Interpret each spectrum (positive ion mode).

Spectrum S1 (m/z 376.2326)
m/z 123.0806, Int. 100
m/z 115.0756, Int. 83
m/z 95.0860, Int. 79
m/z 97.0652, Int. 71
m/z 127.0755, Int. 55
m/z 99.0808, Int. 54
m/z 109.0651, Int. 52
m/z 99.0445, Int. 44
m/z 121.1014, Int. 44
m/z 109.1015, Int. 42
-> Fragment formulas: 115.0756 C6H11O2+, 95.0860 C7H11+. Ion C18H34NO7+, likely [M+NH4]+ of C18H30O7; structure open. RT = 510 s

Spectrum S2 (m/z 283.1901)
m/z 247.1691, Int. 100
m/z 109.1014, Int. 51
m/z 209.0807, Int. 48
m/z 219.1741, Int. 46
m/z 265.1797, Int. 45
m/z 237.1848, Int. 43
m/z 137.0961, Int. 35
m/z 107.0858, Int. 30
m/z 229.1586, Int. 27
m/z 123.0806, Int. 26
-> Peaks explained: 265.1797 C16H25O3+, 247.1691 C16H23O2+, 237.1848 C15H25O2+, 219.1741 C15H23O+, 109.1014 C8H13+, 107.0858 C8H11+. Composition C16H27O4+; not identified further. RT = 511 s

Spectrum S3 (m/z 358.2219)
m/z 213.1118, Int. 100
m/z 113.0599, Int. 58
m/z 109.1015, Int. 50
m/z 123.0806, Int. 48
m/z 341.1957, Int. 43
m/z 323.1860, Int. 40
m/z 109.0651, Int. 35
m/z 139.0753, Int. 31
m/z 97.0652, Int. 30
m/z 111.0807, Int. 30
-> Peaks explained: 341.1957 C18H29O6+, 213.1118 C11H17O4+, 113.0599 C6H9O2+, 109.1015 C8H13+. Ion C18H32NO6+, likely [M+NH4]+ of C18H28O6; structure open. RT = 512 s

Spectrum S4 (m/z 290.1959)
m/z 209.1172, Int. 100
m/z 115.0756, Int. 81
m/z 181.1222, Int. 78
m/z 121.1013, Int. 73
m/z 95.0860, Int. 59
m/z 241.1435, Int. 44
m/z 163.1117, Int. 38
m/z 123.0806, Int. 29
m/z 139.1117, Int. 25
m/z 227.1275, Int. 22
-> Assigned ions: 209.1172 C12H17O3+, 115.0756 C6H11O2+. Composition C14H28NO5+; not identified further. RT = 512 s

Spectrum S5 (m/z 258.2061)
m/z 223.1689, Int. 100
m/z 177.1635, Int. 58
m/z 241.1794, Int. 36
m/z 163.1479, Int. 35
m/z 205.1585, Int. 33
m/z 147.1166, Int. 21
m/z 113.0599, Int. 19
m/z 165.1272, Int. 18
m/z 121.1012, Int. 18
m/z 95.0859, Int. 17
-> Peaks explained: 223.1689 C14H23O2+, 177.1635 C13H21+. Ion C14H28NO3+, likely [M+NH4]+ of C14H24O3; structure open. RT = 513 s

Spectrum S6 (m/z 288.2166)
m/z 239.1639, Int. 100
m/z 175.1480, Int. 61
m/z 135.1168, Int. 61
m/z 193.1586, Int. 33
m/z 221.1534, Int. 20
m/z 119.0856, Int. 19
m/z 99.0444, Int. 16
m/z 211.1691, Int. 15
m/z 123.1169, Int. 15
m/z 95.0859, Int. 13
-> Fragment formulas: 239.1639 C14H23O3+, 193.1586 C13H21O+, 175.1480 C13H19+, 135.1168 C10H15+. Composition C15H30NO4+; not identified further. RT = 513 s

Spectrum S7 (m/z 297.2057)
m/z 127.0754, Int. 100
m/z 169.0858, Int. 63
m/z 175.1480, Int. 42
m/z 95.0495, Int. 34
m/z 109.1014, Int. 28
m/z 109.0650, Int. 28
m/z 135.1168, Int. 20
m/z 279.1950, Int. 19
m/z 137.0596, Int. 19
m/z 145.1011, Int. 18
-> Peaks explained: 175.1480 C13H19+, 169.0858 C9H13O3+, 127.0754 C7H11O2+. Best ion formula, uncertain: C17H29O4+. RT = 518 s

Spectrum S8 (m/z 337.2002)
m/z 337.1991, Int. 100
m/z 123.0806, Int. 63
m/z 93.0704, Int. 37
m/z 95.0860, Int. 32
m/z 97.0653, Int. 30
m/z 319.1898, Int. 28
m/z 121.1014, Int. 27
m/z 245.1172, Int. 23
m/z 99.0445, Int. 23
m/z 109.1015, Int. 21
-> Unassigned. RT = 519 s

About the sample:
Source given for the study: environmental samples
Mass spectrometer: Q Exactive
This injection: extract: solid-phase extraction, PPL cartridge; material: seawater dissolved organic matter; setting: California Current Ecosystem, open ocean
Project: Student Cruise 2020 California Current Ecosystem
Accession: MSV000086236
